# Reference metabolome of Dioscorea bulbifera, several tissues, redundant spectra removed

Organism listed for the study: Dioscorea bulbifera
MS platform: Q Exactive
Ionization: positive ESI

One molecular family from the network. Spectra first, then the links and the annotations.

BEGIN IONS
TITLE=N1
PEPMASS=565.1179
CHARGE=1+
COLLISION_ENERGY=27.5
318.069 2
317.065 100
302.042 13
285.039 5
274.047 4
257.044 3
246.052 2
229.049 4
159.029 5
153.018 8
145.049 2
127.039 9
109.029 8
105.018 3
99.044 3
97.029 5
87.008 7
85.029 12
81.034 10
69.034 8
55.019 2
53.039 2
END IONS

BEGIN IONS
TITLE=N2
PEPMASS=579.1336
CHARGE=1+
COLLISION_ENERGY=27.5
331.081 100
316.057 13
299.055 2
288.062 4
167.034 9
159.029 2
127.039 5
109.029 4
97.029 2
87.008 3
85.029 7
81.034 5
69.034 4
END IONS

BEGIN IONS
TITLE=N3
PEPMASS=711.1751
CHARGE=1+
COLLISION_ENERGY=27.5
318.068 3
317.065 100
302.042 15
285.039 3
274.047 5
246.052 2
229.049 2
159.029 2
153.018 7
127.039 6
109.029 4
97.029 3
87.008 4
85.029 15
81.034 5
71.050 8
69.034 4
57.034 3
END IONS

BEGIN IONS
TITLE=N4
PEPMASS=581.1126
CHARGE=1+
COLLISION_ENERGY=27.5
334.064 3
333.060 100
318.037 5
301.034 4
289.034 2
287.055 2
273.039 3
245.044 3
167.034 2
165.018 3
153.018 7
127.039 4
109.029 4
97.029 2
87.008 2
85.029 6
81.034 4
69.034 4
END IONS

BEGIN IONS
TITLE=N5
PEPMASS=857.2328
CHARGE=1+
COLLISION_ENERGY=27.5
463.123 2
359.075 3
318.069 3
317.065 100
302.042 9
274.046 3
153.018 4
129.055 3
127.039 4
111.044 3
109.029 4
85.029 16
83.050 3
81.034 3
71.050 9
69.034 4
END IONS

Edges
N2 - N1: 14.016 (+CH2)
N3 - N1: 146.057 (+C6H10O4)
N4 - N1: 15.995 (+O)
N5 - N1: 292.115 (+C12H20O8)

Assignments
N1: [M+H]+ of C25H24O15: Isorhamnetin 3-(6''-malonylglucoside), COc1cc(-c2oc3cc(O)cc(O)c3c(=O)c2OC2OC(COC(=O)CC(=O)O)C(O)C(O)C2O)ccc1O, or an isomer much like it. Class: Flavonoids.
N2: Fragment formulas: 331.081 C17H15O7+, 167.034 C8H7O4+, 85.029 C4H5O2+, 81.034 C5H5O+. C26H27O15+; most likely C26H26O15 as [M+H]+. No structure assigned. Class: Flavonoids.
N3: Ion formula C31H35O19+; adduct and structure open. Class: Flavonoids.
N4: Assigned ions: 333.060 C16H13O8+, 153.018 C7H5O4+, 127.039 C6H7O3+, 85.029 C4H5O2+, 81.034 C5H5O+, 69.034 C4H5O+. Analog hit: Quercetin 3-O-malonylglucoside | O=C(O)CC(=O)OCC1OC(Oc2c(-c3ccc(O)c(O)c3)oc3cc(O)cc(O)c3c2=O)C(O)C(O)C1O | [M+H]+ | delta +30.0106 | +CH2O. That gives C25H24O16 ([M+H]+). Treat the relationship as a lead only.
N5: Fragments: 317.065 C16H13O7+, 85.029 C4H5O2+, 71.050 C4H7O+. Ion formula C37H45O23+; adduct and structure open. Class: Flavonoids.
